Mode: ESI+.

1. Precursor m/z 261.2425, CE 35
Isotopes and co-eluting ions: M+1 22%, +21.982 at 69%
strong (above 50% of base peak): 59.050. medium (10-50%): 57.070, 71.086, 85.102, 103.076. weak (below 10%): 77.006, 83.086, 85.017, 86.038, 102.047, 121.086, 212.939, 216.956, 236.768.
Likely formula C15H32O3 ([M+H]+, ion C15H33O3+). Observed at 485 s.
Chance of each structure for C15H32O3 [M+H]+: 45% 1-[2-(2-methoxyethoxy)ethoxy]decane, CCCCCCCCCCOCCOCCOC; 55% something else

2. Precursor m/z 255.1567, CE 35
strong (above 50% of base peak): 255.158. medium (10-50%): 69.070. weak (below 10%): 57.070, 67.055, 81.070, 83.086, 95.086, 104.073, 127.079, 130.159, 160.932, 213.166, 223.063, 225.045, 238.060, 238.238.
Composition C12H24NaO4+; not identified further. Another ion of the same compound would help confirm this. Observed at 486 s.

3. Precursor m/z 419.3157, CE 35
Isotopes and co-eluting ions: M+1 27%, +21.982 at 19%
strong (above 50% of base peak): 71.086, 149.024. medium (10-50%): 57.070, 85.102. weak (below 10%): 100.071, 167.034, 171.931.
Best formula C26H42O4 as [M+H]+; not identified further. Observed at 482 s.

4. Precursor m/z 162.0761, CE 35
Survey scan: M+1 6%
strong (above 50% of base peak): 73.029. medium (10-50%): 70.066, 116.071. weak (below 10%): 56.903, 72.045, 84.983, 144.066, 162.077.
Fragments: 116.071 C5H10NO2+, 73.029 C3H5O2+, 70.066 C4H8N+. Composition C6H12NO4+; not identified further. Observed at 482 s.

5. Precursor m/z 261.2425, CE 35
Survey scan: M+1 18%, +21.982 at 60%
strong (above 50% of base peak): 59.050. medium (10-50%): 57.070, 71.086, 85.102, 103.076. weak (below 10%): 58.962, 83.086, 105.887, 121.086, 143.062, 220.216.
Likely formula C15H32O3 ([M+H]+, ion C15H33O3+). Observed at 480 s.
Chance of each structure for C15H32O3 [M+H]+: 45% 1-[2-(2-methoxyethoxy)ethoxy]decane, CCCCCCCCCCOCCOCCOC; 55% something else

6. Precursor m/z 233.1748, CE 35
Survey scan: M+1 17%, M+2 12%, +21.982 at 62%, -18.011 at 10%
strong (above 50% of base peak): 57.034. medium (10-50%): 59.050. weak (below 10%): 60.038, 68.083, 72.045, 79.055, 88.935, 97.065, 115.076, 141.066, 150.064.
Composition C12H25O4+; not identified further. Observed at 484 s.
Chance of each structure: 5% C=CCOCC(C)OCC(C)OCC(C)O as [M+H]+; 5% Tetrapropylene glycol, CC(O)COC(C)COC(C)COC(C)CO as [M+H-H2O]+; 90% something else

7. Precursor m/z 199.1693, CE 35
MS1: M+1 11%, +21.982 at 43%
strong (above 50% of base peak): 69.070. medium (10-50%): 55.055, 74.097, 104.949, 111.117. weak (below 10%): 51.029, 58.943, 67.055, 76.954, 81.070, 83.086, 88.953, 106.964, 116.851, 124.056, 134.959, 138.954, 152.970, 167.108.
Composition C12H23O2+; not identified further. Observed at 482 s.

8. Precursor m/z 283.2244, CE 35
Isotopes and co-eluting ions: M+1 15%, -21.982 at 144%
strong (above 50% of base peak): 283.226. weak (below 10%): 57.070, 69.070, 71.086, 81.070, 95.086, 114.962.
Likely formula C15H32O3 ([M+Na]+, ion C15H32NaO3+). Class: Organooxygen compounds. Another ion of the same compound would help confirm this. Observed at 489 s.

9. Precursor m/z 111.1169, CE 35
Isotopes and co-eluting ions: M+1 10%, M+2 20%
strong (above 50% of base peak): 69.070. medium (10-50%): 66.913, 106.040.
Composition C8H15+; not identified further. Observed at 490 s.
Chance of each structure: 7% 5-methyl-4-methylidenehex-1-ene, C=CCC(=C)C(C)C as [M+H]+; 3% 1-Octen-3-ol, C=CC(O)CCCCC as [M+H-H2O]+; 3% 1-methyl-2-methylidene-1-propan-2-ylcyclopropane, C=C1CC1(C)C(C)C as [M+H]+; 87% something else

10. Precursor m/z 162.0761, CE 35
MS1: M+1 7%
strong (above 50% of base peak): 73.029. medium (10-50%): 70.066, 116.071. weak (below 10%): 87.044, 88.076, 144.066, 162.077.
Assigned ions: 116.071 C5H10NO2+, 73.029 C3H5O2+, 70.066 C4H8N+. Composition C6H12NO4+; not identified further. Observed at 487 s.

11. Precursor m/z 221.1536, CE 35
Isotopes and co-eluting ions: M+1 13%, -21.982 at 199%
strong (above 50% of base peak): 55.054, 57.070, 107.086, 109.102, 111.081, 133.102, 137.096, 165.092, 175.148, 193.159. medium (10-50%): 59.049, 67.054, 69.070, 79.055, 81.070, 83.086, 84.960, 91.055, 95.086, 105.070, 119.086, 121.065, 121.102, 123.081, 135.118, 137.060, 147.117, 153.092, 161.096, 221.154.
Composition C14H21O2+; not identified further. Observed at 481 s.

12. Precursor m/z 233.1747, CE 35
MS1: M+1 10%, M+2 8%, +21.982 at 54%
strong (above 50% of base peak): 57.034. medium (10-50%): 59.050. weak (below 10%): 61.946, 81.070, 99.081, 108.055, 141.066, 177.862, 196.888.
Composition C12H25O4+; not identified further. Observed at 490 s.
Chance of each structure: 5% C=CCOCC(C)OCC(C)OCC(C)O as [M+H]+; 5% Tetrapropylene glycol, CC(O)COC(C)COC(C)COC(C)CO as [M+H-H2O]+; 90% something else

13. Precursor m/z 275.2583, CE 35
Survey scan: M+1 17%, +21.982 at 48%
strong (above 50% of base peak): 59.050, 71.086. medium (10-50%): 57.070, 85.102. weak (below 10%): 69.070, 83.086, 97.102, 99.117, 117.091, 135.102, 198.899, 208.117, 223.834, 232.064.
Fragments: 85.102 C6H13+, 71.086 C5H11+, 59.050 C3H7O+. Likely formula C16H34O3 ([M+H]+, ion C16H35O3+). Observed at 485 s.
Chance of each structure for C16H34O3 [M+H]+: 11% 1-(1-decoxypropan-2-yloxy)propan-2-ol, CCCCCCCCCCOCC(C)OCC(C)O; 8% CC(C)CCCC(C)CCOCC(C)OCC(C)O (in silico); 81% something else

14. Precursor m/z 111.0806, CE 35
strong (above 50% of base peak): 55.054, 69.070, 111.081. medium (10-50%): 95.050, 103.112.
Fragments: 69.070 C5H9+, 55.054 C4H7+. Composition C7H11O+; not identified further. Observed at 480 s.
Chance of each structure for C7H10O [M+H]+: 24% 2,3-dimethylcyclobut-2-ene-1-carbaldehyde, CC1=C(C)C(C=O)C1; 20% 1-(3-methylcyclobut-2-en-1-yl)ethanone, CC(=O)C1C=C(C)C1; 5% 4,4-dimethylpenta-1,2-dien-1-one, CC(C)(C)C=C=C=O; 51% something else

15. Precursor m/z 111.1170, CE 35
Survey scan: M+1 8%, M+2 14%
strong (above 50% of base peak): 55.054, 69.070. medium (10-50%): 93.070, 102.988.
Composition C8H15+; not identified further. Observed at 483 s.

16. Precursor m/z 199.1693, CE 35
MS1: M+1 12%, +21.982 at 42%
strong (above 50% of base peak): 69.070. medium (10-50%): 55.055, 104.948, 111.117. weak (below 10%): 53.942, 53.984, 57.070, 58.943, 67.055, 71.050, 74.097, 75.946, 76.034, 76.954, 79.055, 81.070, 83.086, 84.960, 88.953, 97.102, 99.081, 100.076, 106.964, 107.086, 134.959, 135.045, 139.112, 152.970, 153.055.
Composition C12H23O2+; not identified further. Observed at 487 s.

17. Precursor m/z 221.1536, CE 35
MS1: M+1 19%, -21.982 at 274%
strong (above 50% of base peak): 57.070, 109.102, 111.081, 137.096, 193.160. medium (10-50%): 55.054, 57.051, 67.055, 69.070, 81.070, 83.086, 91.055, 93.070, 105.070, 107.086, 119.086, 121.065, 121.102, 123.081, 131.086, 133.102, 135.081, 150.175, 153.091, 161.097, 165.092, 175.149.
Composition C14H21O2+; not identified further. Observed at 490 s.

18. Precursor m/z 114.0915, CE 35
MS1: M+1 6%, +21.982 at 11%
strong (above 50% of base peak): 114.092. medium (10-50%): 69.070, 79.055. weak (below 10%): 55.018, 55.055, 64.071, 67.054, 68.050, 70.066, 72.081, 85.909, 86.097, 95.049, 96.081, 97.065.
Main product ions: 96.081 C6H10N+, 79.055 C6H7+, 72.081 C4H10N+, 69.070 C5H9+, 67.054 C5H7+, 55.055 C4H7+. Composition C6H12NO+; not identified further. Observed at 485 s.

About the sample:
Source: Vibrio cholerae
Mass spectrometer: Thermo Fusion Orbitrap
Sample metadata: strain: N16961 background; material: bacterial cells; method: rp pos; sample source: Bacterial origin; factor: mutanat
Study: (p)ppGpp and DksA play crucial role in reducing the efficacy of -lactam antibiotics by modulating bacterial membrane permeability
